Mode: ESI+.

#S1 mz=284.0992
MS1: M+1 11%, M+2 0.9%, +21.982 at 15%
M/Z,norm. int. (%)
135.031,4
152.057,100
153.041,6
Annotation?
Ion C10H14N5O5+, likely [M+H]+ of C10H13N5O5; structure open. Likely class: Purine nucleosides. Confidence 1.00. Retention 3.9 min. Energy setting: 35.
Peak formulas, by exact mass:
152.057 C5H6N5O+
153.041 C5H5N4O2+
Possible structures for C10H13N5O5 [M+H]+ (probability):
Guanosine, Nc1nc2c(ncn2C2OC(CO)C(O)C2O)c(=O)[nH]1: 43%
not listed: 57%

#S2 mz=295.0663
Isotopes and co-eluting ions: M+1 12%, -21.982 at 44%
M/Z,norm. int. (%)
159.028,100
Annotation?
Ion formula C10H8N8NaO2+; adduct and structure open. This ion alone may not settle the call. Confidence 0.96. Retention 1.7 min. Energy setting: 35.
Peak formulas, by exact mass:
159.028 C5H4N4NaO+

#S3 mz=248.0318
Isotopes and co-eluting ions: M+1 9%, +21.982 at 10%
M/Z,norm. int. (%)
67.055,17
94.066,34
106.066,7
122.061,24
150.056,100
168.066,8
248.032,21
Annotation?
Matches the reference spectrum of Pyridoxal 5'-phosphate. Formula C8H10NO6P, ion [M+H]+, structure OP(=O)(O)OCc1cnc(C)c(O)c1C=O. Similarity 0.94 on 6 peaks. Retention 2.0 min. Energy setting: 35.
Peak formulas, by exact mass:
67.055 C5H7+
94.066 C6H8N+
106.066 C7H8N+
122.061 C7H8NO+
150.056 C8H8NO2+ from *Cc1cnc(C)c(O)c1C=O
168.066 C8H10NO3+ from *OCc1cnc(C)c(O)c1C=O
248.032 C8H11NO6P+ precursor

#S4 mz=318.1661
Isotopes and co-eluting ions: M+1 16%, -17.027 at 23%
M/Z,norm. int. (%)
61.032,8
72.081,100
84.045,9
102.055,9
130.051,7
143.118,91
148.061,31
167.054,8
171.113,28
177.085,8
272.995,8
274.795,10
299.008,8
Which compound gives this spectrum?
Ion C13H24N3O6+, likely [M+H]+ of C13H23N3O6; structure open. Confidence 0.98. Retention 4.4 min. Energy setting: 35.
Peak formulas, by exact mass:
72.081 C4H10N+
84.045 C4H6NO+
102.055 C4H8NO2+
130.051 C5H8NO3+
143.118 C7H15N2O+
148.061 C5H10NO4+
171.113 C8H15N2O2+
Possible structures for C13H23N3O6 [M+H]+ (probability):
Ala-Val-Glu, CC(N)C(=O)NC(C(=O)NC(CCC(=O)O)C(=O)O)C(C)C: 47%
not listed: 53%

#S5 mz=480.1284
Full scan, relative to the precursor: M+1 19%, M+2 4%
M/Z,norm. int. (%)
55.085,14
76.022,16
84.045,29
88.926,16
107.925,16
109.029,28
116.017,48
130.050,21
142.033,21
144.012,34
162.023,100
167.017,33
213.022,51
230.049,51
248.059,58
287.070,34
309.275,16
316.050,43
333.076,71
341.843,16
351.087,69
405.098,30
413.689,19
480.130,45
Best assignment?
Ion C17H26N3O11S+, likely [M+H]+ of C17H25N3O11S; structure open. Confidence 0.92. Retention 4.1 min. Energy setting: 35.
Peak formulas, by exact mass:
76.022 C2H6NS+
84.045 C4H6NO+
109.029 C6H5O2+
116.017 C4H6NOS+
130.050 C5H8NO3+
142.033 C6H8NOS+
144.012 C5H6NO2S+
162.023 C5H8NO3S+
167.017 C8H7O2S+
213.022 C9H9O4S+
230.049 C9H12NO4S+
248.059 C9H14NO5S+
316.050 C12H14NO7S+
333.076 C12H17N2O7S+
351.087 C12H19N2O8S+
405.098 C15H21N2O9S+ loss of C2H5NO2
480.130 C17H26N3O11S+ precursor

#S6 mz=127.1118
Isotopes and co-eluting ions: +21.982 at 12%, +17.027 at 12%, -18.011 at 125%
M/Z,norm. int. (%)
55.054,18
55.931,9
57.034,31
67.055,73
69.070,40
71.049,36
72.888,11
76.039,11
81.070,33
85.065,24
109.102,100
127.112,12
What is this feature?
Ion C8H15O+, likely [M+H]+ of C8H14O; structure open. Confidence 0.92. Retention 1.8 min. Energy setting: 35.
Peak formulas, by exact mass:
55.054 C4H7+ loss of C4H8O
57.034 C3H5O+ loss of C5H10
67.055 C5H7+ loss of C3H8O
69.070 C5H9+ loss of C3H6O
71.049 C4H7O+ loss of C4H8
81.070 C6H9+ loss of C2H6O
85.065 C5H9O+ loss of C3H6
109.102 C8H13+ loss of H2O
127.112 C8H15O+ precursor

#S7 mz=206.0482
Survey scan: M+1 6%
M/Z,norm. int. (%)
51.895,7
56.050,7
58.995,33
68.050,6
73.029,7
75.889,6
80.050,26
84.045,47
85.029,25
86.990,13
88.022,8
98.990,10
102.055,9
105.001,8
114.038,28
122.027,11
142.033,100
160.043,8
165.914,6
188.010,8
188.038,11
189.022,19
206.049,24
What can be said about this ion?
Ion C7H12NO4S+, likely [M+H]+ of C7H11NO4S; structure open. Confidence 0.90. Retention 2.2 min. Energy setting: 35.
Peak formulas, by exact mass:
56.050 C3H6N+
58.995 C2H3S+
68.050 C4H6N+
73.029 C3H5O2+
80.050 C5H6N+
84.045 C4H6NO+
85.029 C4H5O2+
86.990 C3H3OS+
88.022 C3H6NS+
98.990 C4H3OS+
102.055 C4H8NO2+
105.001 C3H5O2S+
114.038 C5H8NS+ loss of C2H4O4
122.027 C3H8NO2S+ loss of C4H4O2
142.033 C6H8NOS+ loss of CH2O2 + H2O
160.043 C6H10NO2S+ loss of CH2O2
188.038 C7H10NO3S+ loss of H2O
189.022 C7H9O4S+ loss of NH3
206.049 C7H12NO4S+ precursor
Possible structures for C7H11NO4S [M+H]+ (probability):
4-[[(1R)-1-carboxy-2-sulfanylethyl]amino]but-2-enoic acid, O=C(O)C=CCNC(CS)C(=O)O: 17%
O=C(O)CCC1NC(C(=O)O)CS1 (in silico): 13%
4-[(2R)-2-amino-2-carboxyethyl]sulfanylbut-2-enoic acid, NC(CSCC=CC(=O)O)C(=O)O: 4%
not listed: 66%

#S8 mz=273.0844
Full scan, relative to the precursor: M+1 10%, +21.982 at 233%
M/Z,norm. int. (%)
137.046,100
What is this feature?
Ion formula C10H9N8O2+; adduct and structure open. Likely class: Imidazopyrimidines. Confidence 0.98. Retention 1.7 min. Energy setting: 35.
Peak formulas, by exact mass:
137.046 C5H5N4O+

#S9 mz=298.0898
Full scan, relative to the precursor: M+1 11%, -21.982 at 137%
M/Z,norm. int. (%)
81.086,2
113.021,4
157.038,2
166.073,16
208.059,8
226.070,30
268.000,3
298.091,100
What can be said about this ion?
Ion C11H17NNaO7+, likely [M+Na]+ of C11H17NO7; structure open. Confidence 0.90. Retention 4.4 min. Energy setting: 35.
Peak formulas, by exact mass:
113.021 C3H6NaO3+
208.059 C8H11NNaO4+ loss of C3H6O3
226.070 C8H13NNaO5+ loss of C3H4O2
298.091 C11H17NNaO7+ precursor
Possible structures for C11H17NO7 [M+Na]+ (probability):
CC(O)=NC1C2OCC(O2)C(O)C1OC(C)C(=O)O: 45%
CC(=O)NC1C2COC(O2)C(O)C1OC(C)C(=O)O: 9%
not listed: 46%

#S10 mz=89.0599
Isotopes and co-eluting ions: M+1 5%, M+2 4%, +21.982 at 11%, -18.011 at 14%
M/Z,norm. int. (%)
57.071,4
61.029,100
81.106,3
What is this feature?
Ion formula C4H9O2+; adduct and structure open. Confidence 1.00. Retention 2.4 min. Energy setting: 35.
Peak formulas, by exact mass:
61.029 C2H5O2+ loss of C2H4
Possible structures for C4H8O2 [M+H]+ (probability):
Ethyl acetate, CCOC(C)=O: 7%
Isopropyl formate, CC(C)OC=O: 5%
not listed: 88%

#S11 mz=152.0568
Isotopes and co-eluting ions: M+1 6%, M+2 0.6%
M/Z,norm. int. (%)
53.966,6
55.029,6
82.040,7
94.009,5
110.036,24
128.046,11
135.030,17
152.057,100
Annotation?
Ion formula C5H6N5O+; adduct and structure open. Confidence 1.00. Retention 3.9 min. Energy setting: 35.
Peak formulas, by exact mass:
55.029 C2H3N2+ loss of C3H3N3O
82.040 C3H4N3+ loss of C2H2N2O
110.036 C4H4N3O+ loss of CH2N2
135.030 C5H3N4O+ loss of NH3
152.057 C5H6N5O+ precursor

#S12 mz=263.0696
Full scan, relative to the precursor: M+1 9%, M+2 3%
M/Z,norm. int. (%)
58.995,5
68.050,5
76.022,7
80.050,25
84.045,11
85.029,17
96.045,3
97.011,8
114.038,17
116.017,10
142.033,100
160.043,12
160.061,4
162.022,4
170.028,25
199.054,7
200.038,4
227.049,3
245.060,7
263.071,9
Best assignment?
Ion formula C9H15N2O5S+; adduct and structure open. Confidence 0.99. Retention 4.2 min. Energy setting: 35.
Peak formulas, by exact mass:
58.995 C2H3S+
68.050 C4H6N+
76.022 C2H6NS+
80.050 C5H6N+
84.045 C4H6NO+
85.029 C4H5O2+
97.011 C5H5S+
114.038 C5H8NS+
116.017 C4H6NOS+
142.033 C6H8NOS+
160.043 C6H10NO2S+
170.028 C7H8NO2S+ loss of C2H7NO3
199.054 C8H11N2O2S+ loss of CH2O2 + H2O
245.060 C9H13N2O4S+ loss of H2O
263.071 C9H15N2O5S+ precursor
Possible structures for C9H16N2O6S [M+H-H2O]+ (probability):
O=C(O)CCC(O)NC(CS)C(=O)NCC(=O)O (in silico): 16%
not listed: 84%

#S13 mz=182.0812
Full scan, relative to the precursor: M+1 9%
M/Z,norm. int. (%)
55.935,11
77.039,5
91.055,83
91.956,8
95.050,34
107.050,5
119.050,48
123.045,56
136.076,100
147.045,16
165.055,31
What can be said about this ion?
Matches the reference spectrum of Tyrosine. Formula C9H11NO3, ion [M+H]+, structure NC(Cc1ccc(O)cc1)C(=O)O. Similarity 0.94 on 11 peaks. Retention 2.5 min. Energy setting: 35.
Peak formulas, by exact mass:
91.055 C7H7+ benzyl/tropylium
95.050 C6H7O+ from *c1ccc(O)cc1
107.050 C7H7O+ hydroxybenzyl
119.050 C8H7O+ loss of CH5NO2
123.045 C7H7O2+ loss of C2H5NO
136.076 C8H10NO+ tyrosine immonium
147.045 C9H7O2+ loss of H2O + NH3
165.055 C9H9O3+ loss of NH3

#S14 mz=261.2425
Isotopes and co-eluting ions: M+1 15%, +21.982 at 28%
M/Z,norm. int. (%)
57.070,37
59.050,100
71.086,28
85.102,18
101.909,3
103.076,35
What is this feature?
Ion C15H33O3+, likely [M+H]+ of C15H32O3; structure open. Likely class: Organooxygen compounds. Confidence 0.96. Retention 1.5 min. Energy setting: 35.
Peak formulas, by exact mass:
57.070 C4H9+
59.050 C3H7O+
71.086 C5H11+
85.102 C6H13+
103.076 C5H11O2+
Possible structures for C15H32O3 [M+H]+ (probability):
1-[2-(2-methoxyethoxy)ethoxy]decane, CCCCCCCCCCOCCOCCOC: 45%
not listed: 55%

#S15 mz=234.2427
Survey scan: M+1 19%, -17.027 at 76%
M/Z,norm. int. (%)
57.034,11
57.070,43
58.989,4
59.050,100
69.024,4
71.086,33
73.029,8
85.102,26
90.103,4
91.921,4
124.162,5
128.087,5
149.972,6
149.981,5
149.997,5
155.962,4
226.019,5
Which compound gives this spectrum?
Ion C13H32NO2+, likely [M+NH4]+ of C13H28O2; structure open. Confidence 0.90. Retention 2.3 min. Energy setting: 35.
Peak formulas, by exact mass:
57.034 C3H5O+
57.070 C4H9+
59.050 C3H7O+
71.086 C5H11+
85.102 C6H13+

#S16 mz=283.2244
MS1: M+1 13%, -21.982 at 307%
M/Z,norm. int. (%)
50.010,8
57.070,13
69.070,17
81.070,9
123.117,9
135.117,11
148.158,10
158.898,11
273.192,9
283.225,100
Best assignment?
Ion C15H32NaO3+, likely [M+Na]+ of C15H32O3; structure open. Likely class: Organooxygen compounds. This ion alone may not settle the call. Confidence 0.90. Retention 1.8 min. Energy setting: 35.
Peak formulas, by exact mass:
57.070 C4H9+
69.070 C5H9+
81.070 C6H9+
123.117 C9H15+
135.117 C10H15+
283.225 C15H32NaO3+ precursor

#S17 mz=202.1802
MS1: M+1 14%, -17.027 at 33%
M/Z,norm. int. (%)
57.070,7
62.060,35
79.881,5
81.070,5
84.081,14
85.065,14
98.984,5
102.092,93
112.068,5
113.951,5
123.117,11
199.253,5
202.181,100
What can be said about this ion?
C11H23NO2, seen as [M+H]+. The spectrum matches 4-Hydroxy-1-(2-hydroxyethyl)-2,2,6,6-tetramethylpiperidine, CC1(C)CC(O)CC(C)(C)N1CCO (MSI level 2). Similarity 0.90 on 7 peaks. Retention 2.2 min. Energy setting: 35.
Peak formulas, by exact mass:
57.070 C4H9+
62.060 C2H8NO+
81.070 C6H9+
84.081 C5H10N+ tetrahydropyridinium (piperidine type)
85.065 C5H9O+
102.092 C5H12NO+
123.117 C9H15+ loss of C2H9NO2
202.181 C11H24NO2+ precursor

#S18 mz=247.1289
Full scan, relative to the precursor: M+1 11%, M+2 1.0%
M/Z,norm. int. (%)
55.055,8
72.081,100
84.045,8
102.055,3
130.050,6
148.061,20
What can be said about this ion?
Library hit: Val-Glu; C10H18N2O5; [M+H]+; CC(C)C(N)C(=O)NC(CCC(=O)O)C(=O)O. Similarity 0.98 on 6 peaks. Retention 3.9 min. Energy setting: 35.
Peak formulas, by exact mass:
55.055 C4H7+
72.081 C4H10N+ valine immonium
84.045 C4H6NO+
102.055 C4H8NO2+
130.050 C5H8NO3+
148.061 C5H10NO4+ from *NC(CCC(=O)O)C(=O)O

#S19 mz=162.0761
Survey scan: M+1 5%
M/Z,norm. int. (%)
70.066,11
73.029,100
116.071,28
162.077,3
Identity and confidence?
Ion formula C6H12NO4+; adduct and structure open. Confidence 0.99. Retention 2.2 min. Energy setting: 35.
Peak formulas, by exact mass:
70.066 C4H8N+ loss of C2H4O4
73.029 C3H5O2+ loss of C3H7NO2
116.071 C5H10NO2+ loss of CH2O2
162.077 C6H12NO4+ precursor

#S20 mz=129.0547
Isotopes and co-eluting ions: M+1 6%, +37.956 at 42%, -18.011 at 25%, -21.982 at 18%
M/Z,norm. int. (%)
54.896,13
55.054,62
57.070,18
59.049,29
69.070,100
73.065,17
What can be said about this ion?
Ion formula C6H9O3+; adduct and structure open. Confidence 1.00. Retention 3.8 min. Energy setting: 35.
Peak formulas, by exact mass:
55.054 C4H7+ loss of C2H2O3
57.070 C4H9+ loss of C2O3
59.049 C3H7O+ loss of C3H2O2
73.065 C4H9O+ loss of C2O2

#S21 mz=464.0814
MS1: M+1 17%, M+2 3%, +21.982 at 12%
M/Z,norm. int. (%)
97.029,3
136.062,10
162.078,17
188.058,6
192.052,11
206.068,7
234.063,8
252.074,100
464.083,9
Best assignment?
2-[[9-[(2S,3S,4R,5R)-3,4-dihydroxy-5-(phosphonooxymethyl)oxolan-2-yl]purin-6-yl]amino]butanedioic acid, C14H18N5O11P, [M+H]+, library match (level 2). SMILES O=C(O)CC(Nc1ncnc2c1ncn2C1OC(COP(=O)(O)O)C(O)C1O)C(=O)O. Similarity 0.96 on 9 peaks. Retention 4.2 min. Energy setting: 35.
Peak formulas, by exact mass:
97.029 C5H5O2+
136.062 C5H6N5+ protonated adenine
162.078 C7H8N5+
188.058 C8H6N5O+
192.052 C7H6N5O2+
206.068 C8H8N5O2+
252.074 C9H10N5O4+ from *n1cnc2c(NC(CC(=O)O)C(=O)O)ncnc21
464.083 C14H19N5O11P+ precursor

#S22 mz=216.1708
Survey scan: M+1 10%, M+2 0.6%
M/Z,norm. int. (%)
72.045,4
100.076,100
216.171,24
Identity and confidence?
Ion formula C10H22N3O2+; adduct and structure open. Confidence 1.00. Retention 1.6 min. Energy setting: 35.
Peak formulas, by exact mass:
100.076 C5H10NO+
216.171 C10H22N3O2+ precursor

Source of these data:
Source: Vibrio cholerae
MS platform: Thermo Fusion Orbitrap
Strain: N16961 background
Method: rp pos
Material: bacterial cells
This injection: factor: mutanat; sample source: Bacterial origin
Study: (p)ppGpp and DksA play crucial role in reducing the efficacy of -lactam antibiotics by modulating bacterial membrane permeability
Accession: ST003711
